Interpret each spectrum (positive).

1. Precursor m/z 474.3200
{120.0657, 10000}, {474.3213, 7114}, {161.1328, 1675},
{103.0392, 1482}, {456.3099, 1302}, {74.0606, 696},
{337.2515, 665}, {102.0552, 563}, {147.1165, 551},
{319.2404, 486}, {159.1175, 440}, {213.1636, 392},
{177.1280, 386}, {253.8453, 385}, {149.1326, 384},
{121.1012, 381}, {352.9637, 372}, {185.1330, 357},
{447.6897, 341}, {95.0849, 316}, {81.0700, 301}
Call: Ion formula C28H44NO5+; adduct and structure open. Observed at 4.0 min.
Annotated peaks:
- 74.0606 C3H8NO+
- 102.0552 C4H8NO2+
- 103.0392 C4H7O3+
- 120.0657 C4H10NO3+
- 147.1165 C11H15+
- 159.1175 C12H15+
- 161.1328 C12H17+
- 337.2515 C24H33O+
- 456.3099 C28H42NO4+ (loss of H2O)
- 474.3213 precursor

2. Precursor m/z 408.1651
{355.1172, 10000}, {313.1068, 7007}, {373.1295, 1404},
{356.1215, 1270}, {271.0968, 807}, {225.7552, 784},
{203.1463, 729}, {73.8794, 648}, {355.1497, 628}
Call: C20H26NO8+; most likely C20H22O8 as [M+NH4]+. No structure assigned. Observed at 3.6 min.
Annotated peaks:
- 271.0968 C16H15O4+
- 313.1068 C18H17O5+ (loss of C2H9NO3)
- 355.1172 C20H19O6+ (loss of 2 H2O + NH3)
- 373.1295 C20H21O7+ (loss of H2O + NH3)
Structure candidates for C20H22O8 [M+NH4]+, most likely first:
- COc1cc(CCC(=O)O)cc(-c2cc(CCC(=O)O)cc(OC)c2O)c1O 19%
- other 81%

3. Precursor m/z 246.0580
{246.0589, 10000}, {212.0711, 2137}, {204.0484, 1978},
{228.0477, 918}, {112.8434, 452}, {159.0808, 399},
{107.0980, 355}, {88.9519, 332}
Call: C13H12NO2S+; most likely C13H11NO2S as [M+H]+. No structure assigned. Observed at 3.9 min.
Annotated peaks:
- 159.0808 C11H11O+ (loss of C2HNOS)
- 204.0484 C11H10NOS+ (loss of C2H2O)
- 212.0711 C13H10NO2+ (loss of H2S)
- 228.0477 C13H10NOS+ (loss of H2O)
- 246.0589 precursor

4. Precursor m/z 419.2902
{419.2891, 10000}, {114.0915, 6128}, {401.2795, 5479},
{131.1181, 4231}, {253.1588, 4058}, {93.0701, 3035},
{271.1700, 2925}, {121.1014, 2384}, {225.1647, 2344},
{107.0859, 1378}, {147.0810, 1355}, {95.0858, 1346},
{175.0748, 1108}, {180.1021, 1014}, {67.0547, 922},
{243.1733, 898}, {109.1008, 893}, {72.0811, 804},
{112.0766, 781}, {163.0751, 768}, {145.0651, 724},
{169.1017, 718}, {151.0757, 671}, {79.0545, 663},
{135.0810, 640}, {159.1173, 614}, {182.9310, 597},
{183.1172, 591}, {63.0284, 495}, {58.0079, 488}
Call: Ion formula C24H39N2O4+; adduct and structure open. Observed at 4.0 min.
Annotated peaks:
- 67.0547 C5H7+
- 72.0811 C4H10N+
- 79.0545 C6H7+
- 93.0701 C7H9+
- 95.0858 C7H11+
- 107.0859 C8H11+
- 109.1008 C8H13+
- 112.0766 C6H10NO+
- 114.0915 C6H12NO+
- 121.1014 C9H13+
- 131.1181 C6H15N2O+
- 135.0810 C9H11O+
- 145.0651 C10H9O+
- 147.0810 C10H11O+
- 151.0757 C9H11O2+
- 159.1173 C12H15+
- 163.0751 C10H11O2+
- 169.1017 C13H13+
- 175.0748 C11H11O2+
- 180.1021 C10H14NO2+
- 183.1172 C14H15+
- 225.1647 C17H21+
- 271.1700 C18H23O2+
- 401.2795 C24H37N2O3+ (loss of H2O)
- 419.2891 precursor

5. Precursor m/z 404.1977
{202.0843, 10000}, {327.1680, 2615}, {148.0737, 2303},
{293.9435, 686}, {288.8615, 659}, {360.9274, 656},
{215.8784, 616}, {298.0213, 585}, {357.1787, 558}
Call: No confident match or formula. Observed at 3.4 min.

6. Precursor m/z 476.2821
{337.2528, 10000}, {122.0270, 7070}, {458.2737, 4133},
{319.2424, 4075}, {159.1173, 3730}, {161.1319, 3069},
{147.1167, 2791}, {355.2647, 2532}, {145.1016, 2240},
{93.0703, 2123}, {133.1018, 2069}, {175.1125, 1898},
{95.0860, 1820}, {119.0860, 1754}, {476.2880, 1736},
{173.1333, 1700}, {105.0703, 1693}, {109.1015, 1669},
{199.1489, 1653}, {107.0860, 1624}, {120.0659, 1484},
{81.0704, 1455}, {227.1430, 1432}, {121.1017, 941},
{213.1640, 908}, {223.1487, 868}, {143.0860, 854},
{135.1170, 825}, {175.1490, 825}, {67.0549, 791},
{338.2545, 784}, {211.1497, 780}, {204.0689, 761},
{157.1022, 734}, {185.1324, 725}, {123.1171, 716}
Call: Ion formula C27H42NO4S+; adduct and structure open. Observed at 4.1 min.
Annotated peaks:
- 67.0549 C5H7+
- 81.0704 C6H9+
- 93.0703 C7H9+
- 95.0860 C7H11+
- 105.0703 C8H9+
- 107.0860 C8H11+
- 109.1015 C8H13+
- 119.0860 C9H11+
- 120.0659 C4H10NO3+
- 121.1017 C9H13+
- 122.0270 C3H8NO2S+
- 123.1171 C9H15+
- 133.1018 C10H13+
- 135.1170 C10H15+
- 143.0860 C11H11+
- 145.1016 C11H13+
- 147.1167 C11H15+
- 157.1022 C12H13+
- 159.1173 C12H15+
- 161.1319 C12H17+
- 173.1333 C13H17+
- 175.1125 C12H15O+
- 175.1490 C13H19+
- 185.1324 C14H17+
- 199.1489 C15H19+
- 204.0689 C8H14NO3S+
- 213.1640 C16H21+
- 223.1487 C17H19+
- 227.1430 C16H19O+
- 319.2424 C24H31+
- 337.2528 C24H33O+
- 355.2647 C24H35O2+
- 458.2737 C27H40NO3S+ (loss of H2O)
- 476.2880 precursor

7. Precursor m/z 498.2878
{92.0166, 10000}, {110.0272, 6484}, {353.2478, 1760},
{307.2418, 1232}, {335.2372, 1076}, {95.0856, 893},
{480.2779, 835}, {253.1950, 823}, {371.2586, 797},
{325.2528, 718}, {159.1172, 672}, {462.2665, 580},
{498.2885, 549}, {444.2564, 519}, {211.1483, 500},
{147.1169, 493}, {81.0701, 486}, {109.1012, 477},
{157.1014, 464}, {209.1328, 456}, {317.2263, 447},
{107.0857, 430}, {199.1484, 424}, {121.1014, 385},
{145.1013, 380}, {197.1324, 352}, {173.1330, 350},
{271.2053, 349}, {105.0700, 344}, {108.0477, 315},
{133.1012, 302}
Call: Ion formula probably C26H44NO6S+. Observed at 3.9 min.
Annotated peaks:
- 81.0701 C6H9+
- 92.0166 C2H6NOS+
- 95.0856 C7H11+
- 107.0857 C8H11+
- 109.1012 C8H13+
- 110.0272 C2H8NO2S+
- 147.1169 C11H15+
- 157.1014 C12H13+
- 159.1172 C12H15+
- 199.1484 C15H19+
- 209.1328 C16H17+
- 211.1483 C16H19+
- 253.1950 C19H25+
- 307.2418 C23H31+
- 317.2263 C24H29+
- 325.2528 C23H33O+
- 335.2372 C24H31O+
- 353.2478 C24H33O2+
- 371.2586 C24H35O3+
- 444.2564 C26H38NO3S+ (loss of 3 H2O)
- 462.2665 C26H40NO4S+ (loss of 2 H2O)
- 480.2779 C26H42NO5S+ (loss of H2O)
- 498.2885 precursor

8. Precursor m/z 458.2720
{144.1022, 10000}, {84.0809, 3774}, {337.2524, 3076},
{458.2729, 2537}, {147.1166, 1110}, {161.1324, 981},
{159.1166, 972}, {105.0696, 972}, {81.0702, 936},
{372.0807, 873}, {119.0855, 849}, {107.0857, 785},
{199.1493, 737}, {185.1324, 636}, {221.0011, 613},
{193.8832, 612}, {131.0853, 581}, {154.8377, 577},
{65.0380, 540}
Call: Ion formula C27H40NO3S+; adduct and structure open. This ion alone may not settle the call. Observed at 4.1 min.
Annotated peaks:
- 65.0380 C5H5+
- 81.0702 C6H9+
- 84.0809 C5H10N+
- 105.0696 C8H9+
- 107.0857 C8H11+
- 119.0855 C9H11+
- 131.0853 C10H11+
- 144.1022 C7H14NO2+
- 147.1166 C11H15+
- 159.1166 C12H15+
- 161.1324 C12H17+
- 185.1324 C14H17+
- 199.1493 C15H19+
- 337.2524 C24H33O+
- 458.2729 precursor

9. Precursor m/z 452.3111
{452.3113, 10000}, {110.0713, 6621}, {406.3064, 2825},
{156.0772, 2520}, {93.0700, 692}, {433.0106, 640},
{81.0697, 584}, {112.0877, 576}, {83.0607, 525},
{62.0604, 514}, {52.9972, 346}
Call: C24H42N3O5+; most likely C24H41N3O5 as [M+H]+. No structure assigned. Class: Carboxylic acids and derivatives. Observed at 4.0 min.
Annotated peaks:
- 62.0604 C2H8NO+
- 81.0697 C6H9+
- 83.0607 C4H7N2+
- 93.0700 C7H9+
- 110.0713 C5H8N3+
- 112.0877 C5H10N3+
- 156.0772 C6H10N3O2+
- 406.3064 C23H40N3O3+ (loss of CH2O2)
- 452.3113 precursor
Structure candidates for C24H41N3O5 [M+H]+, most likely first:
- O=C(O)CCCCCCCCCCCCCCCCC(=O)NC(Cc1cnc[nH]1)C(=O)O (in silico) 12%
- O=C(CCCCCCCC1OC1CCCCCCCCO)NC(Cc1cnc[nH]1)C(=O)O (in silico) 4%
- other 84%

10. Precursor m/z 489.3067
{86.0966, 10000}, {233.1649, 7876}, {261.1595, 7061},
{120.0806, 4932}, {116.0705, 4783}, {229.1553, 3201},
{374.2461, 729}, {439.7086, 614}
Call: C26H41N4O5+; most likely C26H40N4O5 as [M+H]+. No structure assigned. Observed at 3.5 min.
Annotated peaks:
- 86.0966 C5H12N+
- 116.0705 C5H10NO2+
- 120.0806 C8H10N+
- 229.1553 C11H21N2O3+
- 233.1649 C14H21N2O+
- 261.1595 C15H21N2O2+
Structure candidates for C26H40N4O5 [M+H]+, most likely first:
- CCC(C)C(N)C(=O)NC(Cc1ccccc1)C(=O)NC(C(=O)N1CCCC1C(=O)O)C(C)CC (in silico) 9%
- CCC(C)C(N)C(=O)NC(Cc1ccccc1)C(=O)NC(CC(C)C)C(=O)N1CCCC1C(=O)O (in silico) 3%
- CCC(C)C(NC(=O)C(Cc1ccccc1)NC(=O)C(N)CC(C)C)C(=O)N1CCCC1C(=O)O (in silico) 3%
- other 85%

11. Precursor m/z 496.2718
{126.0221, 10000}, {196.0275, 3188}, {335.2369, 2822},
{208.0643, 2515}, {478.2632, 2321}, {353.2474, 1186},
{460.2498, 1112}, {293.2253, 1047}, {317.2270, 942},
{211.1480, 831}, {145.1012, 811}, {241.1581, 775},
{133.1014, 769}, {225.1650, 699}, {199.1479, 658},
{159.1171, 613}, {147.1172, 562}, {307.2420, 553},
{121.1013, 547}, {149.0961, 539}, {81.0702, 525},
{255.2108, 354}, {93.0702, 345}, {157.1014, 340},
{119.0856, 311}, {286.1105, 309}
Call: Ion formula C26H42NO6S+; adduct and structure open. Class: Steroids and steroid derivatives. Observed at 3.4 min.
Annotated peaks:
- 81.0702 C6H9+
- 121.1013 C9H13+
- 126.0221 C2H8NO3S+
- 133.1014 C10H13+
- 145.1012 C11H13+
- 147.1172 C11H15+
- 149.0961 C10H13O+
- 159.1171 C12H15+
- 196.0275 C5H10NO5S+
- 199.1479 C15H19+
- 208.0643 C7H14NO4S+
- 211.1480 C16H19+
- 225.1650 C17H21+
- 241.1581 C17H21O+
- 307.2420 C23H31+
- 317.2270 C24H29+
- 335.2369 C24H31O+
- 353.2474 C24H33O2+
- 478.2632 C26H40NO5S+ (loss of H2O)

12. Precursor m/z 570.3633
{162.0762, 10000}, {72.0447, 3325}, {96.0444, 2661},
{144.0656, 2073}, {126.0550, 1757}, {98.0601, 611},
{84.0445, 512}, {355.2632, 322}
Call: C30H52NO9+; most likely C30H51NO9 as [M+H]+. No structure assigned. Observed at 3.5 min.
Annotated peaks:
- 72.0447 C3H6NO+
- 84.0445 C4H6NO+
- 96.0444 C5H6NO+
- 98.0601 C5H8NO+
- 126.0550 C6H8NO2+
- 144.0656 C6H10NO3+
- 162.0762 C6H12NO4+

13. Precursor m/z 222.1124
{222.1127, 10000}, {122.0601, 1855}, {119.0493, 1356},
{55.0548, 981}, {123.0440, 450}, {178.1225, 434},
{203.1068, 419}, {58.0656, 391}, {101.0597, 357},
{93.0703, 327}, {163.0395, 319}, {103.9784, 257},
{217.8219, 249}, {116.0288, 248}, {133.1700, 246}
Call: Ion formula C12H16NO3+; adduct and structure open. Observed at 3.7 min.
Annotated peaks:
- 55.0548 C4H7+
- 58.0656 C3H8N+
- 93.0703 C7H9+
- 101.0597 C5H9O2+
- 119.0493 C8H7O+
- 122.0601 C7H8NO+
- 123.0440 C7H7O2+ (loss of C5H9NO)
- 163.0395 C9H7O3+ (loss of C3H9N)
- 178.1225 C11H16NO+ (loss of CO2)
- 222.1127 precursor
Structure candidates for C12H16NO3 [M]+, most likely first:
- CC(=O)c1ccc[n+](CCCCC(=O)O)c1 (in silico) 20%
- other 80%

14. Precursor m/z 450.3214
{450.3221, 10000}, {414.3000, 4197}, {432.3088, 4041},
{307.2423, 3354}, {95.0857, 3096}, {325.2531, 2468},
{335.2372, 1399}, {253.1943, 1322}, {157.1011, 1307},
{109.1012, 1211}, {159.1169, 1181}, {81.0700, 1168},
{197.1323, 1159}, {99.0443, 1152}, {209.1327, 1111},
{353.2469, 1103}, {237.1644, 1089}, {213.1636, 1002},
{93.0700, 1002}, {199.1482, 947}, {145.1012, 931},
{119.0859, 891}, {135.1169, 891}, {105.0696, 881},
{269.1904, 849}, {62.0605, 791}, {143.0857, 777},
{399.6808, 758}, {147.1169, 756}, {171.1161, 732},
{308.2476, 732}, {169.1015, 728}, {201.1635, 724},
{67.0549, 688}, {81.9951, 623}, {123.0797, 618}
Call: C26H44NO5+; most likely C26H43NO5 as [M+H]+. No structure assigned. Observed at 4.1 min.
Annotated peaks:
- 62.0605 C2H8NO+
- 67.0549 C5H7+
- 81.0700 C6H9+
- 93.0700 C7H9+
- 95.0857 C7H11+
- 99.0443 C5H7O2+
- 105.0696 C8H9+
- 109.1012 C8H13+
- 119.0859 C9H11+
- 123.0797 C8H11O+
- 135.1169 C10H15+
- 143.0857 C11H11+
- 145.1012 C11H13+
- 147.1169 C11H15+
- 157.1011 C12H13+
- 159.1169 C12H15+
- 169.1015 C13H13+
- 171.1161 C13H15+
- 197.1323 C15H17+
- 199.1482 C15H19+
- 201.1635 C15H21+
- 209.1327 C16H17+
- 213.1636 C16H21+
- 237.1644 C18H21+
- 307.2423 C23H31+
- 325.2531 C23H33O+
- 335.2372 C24H31O+
- 353.2469 C24H33O2+ (loss of C2H11NO3)
- 414.3000 C26H40NO3+ (loss of 2 H2O)
- 450.3221 precursor
Structure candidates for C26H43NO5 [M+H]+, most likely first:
- CC(C=CC(=O)OCCN)C1CCC2C3C(O)C(O)C4CC(O)CCC4(C)C3CCC12C (in silico) 14%
- CC(C=CC(=O)OCCN)C1CCC2C3C(O)CC4CC(O)CCC4(C)C3CC(O)C12C (in silico) 3%
- other 83%

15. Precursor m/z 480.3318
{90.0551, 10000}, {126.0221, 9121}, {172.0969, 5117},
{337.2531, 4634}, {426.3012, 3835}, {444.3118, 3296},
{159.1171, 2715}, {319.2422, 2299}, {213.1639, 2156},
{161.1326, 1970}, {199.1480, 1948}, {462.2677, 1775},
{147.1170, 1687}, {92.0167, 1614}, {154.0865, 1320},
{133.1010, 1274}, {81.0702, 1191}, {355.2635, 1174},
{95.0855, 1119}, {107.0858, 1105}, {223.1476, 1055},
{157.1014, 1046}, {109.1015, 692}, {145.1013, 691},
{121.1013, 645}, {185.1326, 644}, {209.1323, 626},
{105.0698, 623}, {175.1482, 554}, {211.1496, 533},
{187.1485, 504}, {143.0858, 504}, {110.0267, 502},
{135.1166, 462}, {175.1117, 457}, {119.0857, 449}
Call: C27H46NO6+; most likely C27H45NO6 as [M+H]+. No structure assigned. Observed at 4.1 min.
Annotated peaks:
- 81.0702 C6H9+
- 90.0551 C3H8NO2+
- 95.0855 C7H11+
- 105.0698 C8H9+
- 107.0858 C8H11+
- 109.1015 C8H13+
- 119.0857 C9H11+
- 121.1013 C9H13+
- 133.1010 C10H13+
- 135.1166 C10H15+
- 143.0858 C11H11+
- 145.1013 C11H13+
- 147.1170 C11H15+
- 154.0865 C8H12NO2+
- 157.1014 C12H13+
- 159.1171 C12H15+
- 161.1326 C12H17+
- 172.0969 C8H14NO3+
- 175.1117 C12H15O+
- 175.1482 C13H19+
- 185.1326 C14H17+
- 187.1485 C14H19+
- 199.1480 C15H19+
- 209.1323 C16H17+
- 213.1639 C16H21+
- 223.1476 C17H19+
- 319.2422 C24H31+
- 337.2531 C24H33O+
- 355.2635 C24H35O2+
- 426.3012 C27H40NO3+ (loss of 3 H2O)
- 444.3118 C27H42NO4+ (loss of 2 H2O)

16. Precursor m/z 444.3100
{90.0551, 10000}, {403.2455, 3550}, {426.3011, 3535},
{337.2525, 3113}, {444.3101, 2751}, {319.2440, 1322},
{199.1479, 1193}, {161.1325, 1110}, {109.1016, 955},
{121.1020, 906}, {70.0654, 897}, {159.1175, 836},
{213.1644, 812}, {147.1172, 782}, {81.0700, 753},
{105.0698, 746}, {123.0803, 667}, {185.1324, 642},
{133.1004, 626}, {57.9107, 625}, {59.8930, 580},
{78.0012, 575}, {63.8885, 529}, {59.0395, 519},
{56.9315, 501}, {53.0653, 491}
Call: Ion formula C27H42NO4+; adduct and structure open. Observed at 4.1 min.
Annotated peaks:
- 70.0654 C4H8N+
- 81.0700 C6H9+
- 90.0551 C3H8NO2+
- 105.0698 C8H9+
- 109.1016 C8H13+
- 121.1020 C9H13+
- 123.0803 C8H11O+
- 133.1004 C10H13+
- 147.1172 C11H15+
- 159.1175 C12H15+
- 161.1325 C12H17+
- 185.1324 C14H17+
- 199.1479 C15H19+
- 213.1644 C16H21+
- 337.2525 C24H33O+
- 426.3011 C27H40NO3+ (loss of H2O)
- 444.3101 precursor

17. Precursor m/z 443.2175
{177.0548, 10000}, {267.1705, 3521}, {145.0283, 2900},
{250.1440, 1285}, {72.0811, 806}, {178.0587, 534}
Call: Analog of Diferuloyl putrescine (COc1cc(C=CC(=O)NCCCCNC(=O)C=Cc2ccc(O)c(OC)c2)ccc1O); mass difference +2.0157, +H2. (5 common, 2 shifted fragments) Ion C24H31N2O6+, neutral C24H30N2O6. Reads as two more hydrogens (a reduced form). The link is tentative. Observed at 3.6 min.
Annotated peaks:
- 145.0283 C9H5O2+
- 177.0548 C10H9O3+
- 250.1440 C14H20NO3+
- 267.1705 C14H23N2O3+

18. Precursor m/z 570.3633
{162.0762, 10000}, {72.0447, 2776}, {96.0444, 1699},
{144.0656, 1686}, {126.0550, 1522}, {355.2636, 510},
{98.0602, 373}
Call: C30H52NO9+; most likely C30H51NO9 as [M+H]+. No structure assigned. Observed at 4.0 min.
Annotated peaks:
- 72.0447 C3H6NO+
- 96.0444 C5H6NO+
- 126.0550 C6H8NO2+
- 144.0656 C6H10NO3+
- 162.0762 C6H12NO4+

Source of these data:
Organism: Rattus norvegicus
Acquired on: Q Exactive
Preparation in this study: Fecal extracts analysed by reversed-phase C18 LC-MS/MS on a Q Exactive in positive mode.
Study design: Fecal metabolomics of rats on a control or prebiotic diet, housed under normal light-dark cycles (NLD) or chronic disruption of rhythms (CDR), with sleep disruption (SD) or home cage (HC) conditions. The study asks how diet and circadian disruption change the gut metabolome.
Treatment: control diet
Material: feces
Project: ONR Primary - Rat - fecal
